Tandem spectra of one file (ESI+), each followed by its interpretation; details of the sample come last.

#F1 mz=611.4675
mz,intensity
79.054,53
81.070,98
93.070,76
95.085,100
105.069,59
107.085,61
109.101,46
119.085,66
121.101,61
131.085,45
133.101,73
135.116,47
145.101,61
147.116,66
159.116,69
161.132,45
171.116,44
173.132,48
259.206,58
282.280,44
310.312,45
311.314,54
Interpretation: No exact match. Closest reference: DG 36:6 ([M+H]+ 613.4827), shifted by -2.0157 (-H2). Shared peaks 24, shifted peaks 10. Likely C39H62O5, observed as [M+H]+. The scaffold is a hypothesis. Observed at 951 s.
Peak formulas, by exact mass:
  259.206 = C18H27O+
  173.132 = C13H17+
  171.116 = C13H15+
  161.132 = C12H17+
  159.116 = C12H15+
  147.116 = C11H15+
  145.101 = C11H13+
  135.116 = C10H15+
  133.101 = C10H13+
  131.085 = C10H11+
  121.101 = C9H13+
  119.085 = C9H11+
  109.101 = C8H13+
  107.085 = C8H11+
  105.069 = C8H9+
  95.085 = C7H11+
  93.070 = C7H9+
  81.070 = C6H9+
  79.054 = C6H7+

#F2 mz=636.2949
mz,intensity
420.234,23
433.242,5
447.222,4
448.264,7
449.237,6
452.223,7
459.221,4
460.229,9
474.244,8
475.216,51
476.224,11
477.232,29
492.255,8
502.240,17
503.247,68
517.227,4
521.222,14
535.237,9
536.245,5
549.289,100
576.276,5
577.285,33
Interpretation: Unknown. Observed at 969 s.

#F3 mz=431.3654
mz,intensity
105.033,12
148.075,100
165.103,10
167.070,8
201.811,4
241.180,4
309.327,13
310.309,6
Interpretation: Likely formula C27H46N2O2 ([M+H]+, ion C27H47N2O2+). Class: Benzene and substituted derivatives. (p = 0.98). Observed at 974 s.
Peak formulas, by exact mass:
  310.309 = C20H40NO+
  165.103 = C9H13N2O+
  148.075 = C9H10NO+
  105.033 = C7H5O+

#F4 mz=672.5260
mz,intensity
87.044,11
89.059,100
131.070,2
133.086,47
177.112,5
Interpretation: Likely formula C34H70O11 ([M+NH4]+, ion C34H74NO11+). Class: Organooxygen compounds. (p = 0.91). Observed at 985 s.
Peak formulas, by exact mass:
  177.112 = C8H17O4+
  133.086 = C6H13O3+
  89.059 = C4H9O2+
  87.044 = C4H7O2+
Structure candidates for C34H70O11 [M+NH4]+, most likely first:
  CCCCCCCCCCCCCCOCCOCCOCCOCCOCCOCCOCCOCCOCCOCCO, p=0.28
  CCCCCCCCCCCCC(C)OCCOCCOCCOCCOCCOCCOCCOCCOCCOCCO (in silico), p=0.05
  something else, p=0.67

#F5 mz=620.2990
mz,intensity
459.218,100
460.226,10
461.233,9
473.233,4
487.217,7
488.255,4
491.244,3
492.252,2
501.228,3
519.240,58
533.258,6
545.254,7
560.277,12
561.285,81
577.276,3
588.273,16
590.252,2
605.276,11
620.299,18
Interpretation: Unassigned. Observed at 985 s.

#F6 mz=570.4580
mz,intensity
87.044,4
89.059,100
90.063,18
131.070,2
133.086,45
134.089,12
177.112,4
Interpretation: Likely formula C29H60O9 ([M+NH4]+, ion C29H64NO9+). (p = 0.95). Observed at 987 s.
Peak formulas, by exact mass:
  177.112 = C8H17O4+
  133.086 = C6H13O3+
  89.059 = C4H9O2+
  87.044 = C4H7O2+
Structure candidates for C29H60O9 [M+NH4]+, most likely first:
  CCCCCCCCCCCC(C)OCCOCCOCCOCCOCCOCCOCCOCCO, p=0.26
  CCCCCCCCCCCCCOCCOCCOCCOCCOCCOCCOCCOCCO, p=0.14
  CCCCCCCCCCC(CC)OCCOCCOCCOCCOCCOCCOCCOCCO (in silico), p=0.04
  CCCCCCC(CCCCCC)OCCOCCOCCOCCOCCOCCOCCOCCO (in silico), p=0.03
  something else, p=0.53

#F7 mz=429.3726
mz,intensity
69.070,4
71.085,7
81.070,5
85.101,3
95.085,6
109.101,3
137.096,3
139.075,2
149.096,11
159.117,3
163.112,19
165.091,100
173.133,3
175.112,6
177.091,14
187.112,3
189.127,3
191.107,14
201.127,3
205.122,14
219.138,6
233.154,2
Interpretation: Composition C29H49O2+; not identified further. (p = 0.98). Observed at 998 s.
Peak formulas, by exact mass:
  219.138 = C14H19O2+
  205.122 = C13H17O2+
  191.107 = C12H15O2+
  177.091 = C11H13O2+
  175.112 = C12H15O+
  165.091 = C10H13O2+
  163.112 = C11H15O+
  149.096 = C10H13O+
  95.085 = C7H11+
  81.070 = C6H9+
  71.085 = C5H11+

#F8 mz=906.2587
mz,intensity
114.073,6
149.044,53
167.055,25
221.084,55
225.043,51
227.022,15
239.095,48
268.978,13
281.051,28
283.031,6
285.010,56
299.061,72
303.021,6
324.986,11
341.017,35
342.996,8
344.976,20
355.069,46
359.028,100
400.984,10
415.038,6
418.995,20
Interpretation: No annotation. Observed at 1002 s.

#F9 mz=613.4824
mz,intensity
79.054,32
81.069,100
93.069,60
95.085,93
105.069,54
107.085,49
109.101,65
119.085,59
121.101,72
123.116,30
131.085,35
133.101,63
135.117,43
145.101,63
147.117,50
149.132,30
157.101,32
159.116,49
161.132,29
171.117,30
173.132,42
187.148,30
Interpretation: Likely formula C39H64O5 ([M+H]+, ion C39H65O5+). Class: Glycerolipids. (p = 0.94). Observed at 1007 s.
Peak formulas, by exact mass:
  187.148 = C14H19+
  173.132 = C13H17+
  171.117 = C13H15+
  161.132 = C12H17+
  159.116 = C12H15+
  157.101 = C12H13+
  149.132 = C11H17+
  147.117 = C11H15+
  145.101 = C11H13+
  135.117 = C10H15+
  133.101 = C10H13+
  131.085 = C10H11+
  123.116 = C9H15+
  121.101 = C9H13+
  119.085 = C9H11+
  109.101 = C8H13+
  107.085 = C8H11+
  105.069 = C8H9+
  95.085 = C7H11+
  93.069 = C7H9+
  81.069 = C6H9+
  79.054 = C6H7+

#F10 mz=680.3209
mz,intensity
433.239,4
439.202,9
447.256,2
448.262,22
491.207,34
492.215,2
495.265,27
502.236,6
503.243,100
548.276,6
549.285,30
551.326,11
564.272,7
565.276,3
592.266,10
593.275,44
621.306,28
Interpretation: No annotation. Observed at 1015 s.

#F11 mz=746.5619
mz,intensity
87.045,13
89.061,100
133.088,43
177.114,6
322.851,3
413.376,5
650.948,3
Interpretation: Unknown. Observed at 1017 s.

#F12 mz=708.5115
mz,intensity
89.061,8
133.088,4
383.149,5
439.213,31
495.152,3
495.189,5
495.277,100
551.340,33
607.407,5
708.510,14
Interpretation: Unassigned. Observed at 1017 s.

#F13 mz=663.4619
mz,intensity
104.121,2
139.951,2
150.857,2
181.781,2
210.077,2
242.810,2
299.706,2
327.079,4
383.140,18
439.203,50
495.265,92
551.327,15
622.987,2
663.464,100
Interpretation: Unassigned. Observed at 1019 s.

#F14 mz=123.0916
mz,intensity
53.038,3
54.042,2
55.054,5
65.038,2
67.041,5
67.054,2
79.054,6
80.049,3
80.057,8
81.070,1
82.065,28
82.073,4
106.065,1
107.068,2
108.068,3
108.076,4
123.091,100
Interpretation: No confident match or formula. Observed at 1022 s.

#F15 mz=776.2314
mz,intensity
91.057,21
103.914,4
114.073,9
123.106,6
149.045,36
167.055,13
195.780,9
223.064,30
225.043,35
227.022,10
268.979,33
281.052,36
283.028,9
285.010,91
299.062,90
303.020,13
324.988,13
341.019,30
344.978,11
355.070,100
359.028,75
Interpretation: Unassigned. Observed at 1049 s.

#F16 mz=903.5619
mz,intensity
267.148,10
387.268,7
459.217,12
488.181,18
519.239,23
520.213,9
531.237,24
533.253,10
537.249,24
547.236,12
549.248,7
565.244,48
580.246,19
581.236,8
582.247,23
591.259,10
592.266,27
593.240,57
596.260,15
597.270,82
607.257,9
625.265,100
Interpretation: Unknown. Observed at 1055 s.

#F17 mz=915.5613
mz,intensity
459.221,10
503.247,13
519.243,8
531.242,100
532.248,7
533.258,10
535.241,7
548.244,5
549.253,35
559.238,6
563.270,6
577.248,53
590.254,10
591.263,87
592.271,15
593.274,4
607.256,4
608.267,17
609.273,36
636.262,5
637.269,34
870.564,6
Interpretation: Not annotated. Observed at 1059 s.

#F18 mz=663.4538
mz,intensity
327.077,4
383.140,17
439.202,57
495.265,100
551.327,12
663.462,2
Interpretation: Not annotated. Observed at 1073 s.

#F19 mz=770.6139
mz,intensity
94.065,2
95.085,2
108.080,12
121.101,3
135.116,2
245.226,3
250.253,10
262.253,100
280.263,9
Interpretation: [M+H]+ of HexCer 38:2;O3, C44H83NO9. (p = 0.94). Observed at 1074 s.
Peak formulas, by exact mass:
  280.263 = C18H34NO+
  262.253 = C18H32N+
  250.253 = C17H32N+
  108.080 = C7H10N+

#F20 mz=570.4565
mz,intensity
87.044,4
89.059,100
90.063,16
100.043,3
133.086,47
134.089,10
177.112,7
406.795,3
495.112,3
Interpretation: Likely formula C29H60O9 ([M+NH4]+, ion C29H64NO9+). Class: Organooxygen compounds. (p = 0.95). Observed at 1076 s.
Peak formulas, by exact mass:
  177.112 = C8H17O4+
  133.086 = C6H13O3+
  89.059 = C4H9O2+
Structure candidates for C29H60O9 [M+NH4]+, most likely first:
  CCCCCCCCCCCC(C)OCCOCCOCCOCCOCCOCCOCCOCCO, p=0.26
  CCCCCCCCCCCCCOCCOCCOCCOCCOCCOCCOCCOCCO, p=0.14
  CCCCCCCCCCC(CC)OCCOCCOCCOCCOCCOCCOCCOCCO (in silico), p=0.04
  CCCCCCC(CCCCCC)OCCOCCOCCOCCOCCOCCOCCOCCO (in silico), p=0.03
  something else, p=0.53

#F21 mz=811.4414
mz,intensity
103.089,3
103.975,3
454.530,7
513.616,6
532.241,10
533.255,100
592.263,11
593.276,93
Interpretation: Unknown. Observed at 1083 s.

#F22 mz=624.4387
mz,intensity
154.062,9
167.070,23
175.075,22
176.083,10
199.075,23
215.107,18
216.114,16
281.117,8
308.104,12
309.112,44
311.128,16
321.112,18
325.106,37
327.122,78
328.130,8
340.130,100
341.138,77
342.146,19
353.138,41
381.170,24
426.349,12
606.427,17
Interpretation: Best formula C35H62NO6P as [M+H]+; not identified further. Observed at 1086 s.
Peak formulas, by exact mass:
  606.427 = C35H61NO5P+
  381.170 = C19H28NO5P+•
  353.138 = C17H24NO5P+•
  342.146 = C16H25NO5P+
  340.130 = C16H23NO5P+
  328.130 = C15H23NO5P+
  308.104 = C15H19NO4P+
  281.117 = C18H17O3+
  215.107 = C14H15O2+
  199.075 = C13H11O2+
  175.075 = C11H11O2+
  167.070 = C9H11O3+
  154.062 = C4H13NO3P+

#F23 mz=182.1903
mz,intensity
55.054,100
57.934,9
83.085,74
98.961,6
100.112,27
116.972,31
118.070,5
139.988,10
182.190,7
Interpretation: Composition C12H24N+; not identified further. Class: Organonitrogen compounds. (p = 1.00). Observed at 1090 s.
Peak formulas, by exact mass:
  182.190 = precursor
  100.112 = C6H14N+
  83.085 = C6H11+
  55.054 = C4H7+

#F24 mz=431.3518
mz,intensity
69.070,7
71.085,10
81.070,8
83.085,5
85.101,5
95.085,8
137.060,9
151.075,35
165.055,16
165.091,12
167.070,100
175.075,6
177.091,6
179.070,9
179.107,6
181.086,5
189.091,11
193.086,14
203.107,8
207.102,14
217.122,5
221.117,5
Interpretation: Composition C28H47O3+; not identified further. Class: Prenol lipids. (p = 0.99). Observed at 1094 s.
Peak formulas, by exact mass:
  221.117 = C13H17O3+
  217.122 = C14H17O2+
  207.102 = C12H15O3+
  203.107 = C13H15O2+
  193.086 = C11H13O3+
  189.091 = C12H13O2+
  181.086 = C10H13O3+
  179.107 = C11H15O2+
  179.070 = C10H11O3+
  177.091 = C11H13O2+
  175.075 = C11H11O2+
  167.070 = C9H11O3+
  165.091 = C10H13O2+
  165.055 = C9H9O3+
  151.075 = C9H11O2+
  137.060 = C8H9O2+
  95.085 = C7H11+
  85.101 = C6H13+
  83.085 = C6H11+
  81.070 = C6H9+
  71.085 = C5H11+
  69.070 = C5H9+

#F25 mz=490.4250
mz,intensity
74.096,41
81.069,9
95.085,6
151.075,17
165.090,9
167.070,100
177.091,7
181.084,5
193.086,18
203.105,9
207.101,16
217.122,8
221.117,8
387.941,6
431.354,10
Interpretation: Precursor ion composition C31H56NO3+; no structure assigned. Observed at 1094 s.
Peak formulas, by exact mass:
  221.117 = C13H17O3+
  217.122 = C14H17O2+
  207.101 = C12H15O3+
  203.105 = C13H15O2+
  193.086 = C11H13O3+
  177.091 = C11H13O2+
  167.070 = C9H11O3+
  165.090 = C10H13O2+
  151.075 = C9H11O2+
  95.085 = C7H11+
  81.069 = C6H9+
  74.096 = C4H12N+

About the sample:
Species: Piper nigrum
Sample: method: Orbitrap ID-X, LC-MS/MS
Title: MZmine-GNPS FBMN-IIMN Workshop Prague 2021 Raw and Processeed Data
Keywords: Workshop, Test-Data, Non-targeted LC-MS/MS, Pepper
